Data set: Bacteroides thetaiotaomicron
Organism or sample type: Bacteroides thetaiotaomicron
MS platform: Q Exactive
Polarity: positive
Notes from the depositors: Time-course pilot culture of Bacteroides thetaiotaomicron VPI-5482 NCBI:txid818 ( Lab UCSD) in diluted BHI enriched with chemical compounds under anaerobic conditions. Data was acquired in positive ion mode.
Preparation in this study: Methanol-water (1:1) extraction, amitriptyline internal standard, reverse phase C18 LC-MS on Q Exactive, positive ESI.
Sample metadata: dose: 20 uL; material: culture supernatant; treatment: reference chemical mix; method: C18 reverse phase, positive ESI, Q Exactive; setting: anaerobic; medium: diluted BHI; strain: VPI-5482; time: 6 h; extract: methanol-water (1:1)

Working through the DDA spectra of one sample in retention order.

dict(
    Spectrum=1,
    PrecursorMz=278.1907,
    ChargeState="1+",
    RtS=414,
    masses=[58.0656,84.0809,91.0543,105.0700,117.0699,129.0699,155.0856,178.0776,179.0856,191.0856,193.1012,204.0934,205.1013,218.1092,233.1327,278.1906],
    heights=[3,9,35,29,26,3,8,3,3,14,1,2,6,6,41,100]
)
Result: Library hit: Amitriptyline; C20H23N; [M+H]+; CN(C)CCC=C1c2ccccc2CCc2ccccc21.
Fragment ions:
58.0656: C3H8N+ dimethyliminium
84.0809: C5H10N+
91.0543: C7H7+ benzyl/tropylium
105.0700: C8H9+
117.0699: C9H9+
129.0699: C10H9+
155.0856: C12H11+
179.0856: C14H11+ (loss of C6H13N)
191.0856: C15H11+ (loss of C5H13N)
193.1012: C15H13+ (loss of C5H11N)
205.1013: C16H13+ (loss of C4H11N)
218.1092: C17H14+•
233.1327: C18H17+ (loss of C2H7N)
278.1906: C20H24N+ (precursor)

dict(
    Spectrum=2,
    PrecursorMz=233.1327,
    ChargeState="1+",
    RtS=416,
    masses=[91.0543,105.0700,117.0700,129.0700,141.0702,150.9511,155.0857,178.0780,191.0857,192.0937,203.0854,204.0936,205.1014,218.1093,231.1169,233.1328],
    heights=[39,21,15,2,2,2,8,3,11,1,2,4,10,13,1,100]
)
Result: Composition C18H17+; not identified further. Confidence 1.00.
Fragment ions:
91.0543: C7H7+
105.0700: C8H9+
117.0700: C9H9+
129.0700: C10H9+
141.0702: C11H9+ (loss of C7H8)
155.0857: C12H11+ (loss of C6H6)
191.0857: C15H11+ (loss of C3H6)
203.0854: C16H11+ (loss of C2H6)
205.1014: C16H13+ (loss of C2H4)
218.1093: C17H14+•
233.1328: C18H17+ (precursor)

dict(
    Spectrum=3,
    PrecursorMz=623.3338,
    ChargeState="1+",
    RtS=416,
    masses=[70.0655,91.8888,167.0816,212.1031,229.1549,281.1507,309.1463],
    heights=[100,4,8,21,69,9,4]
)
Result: Unknown.
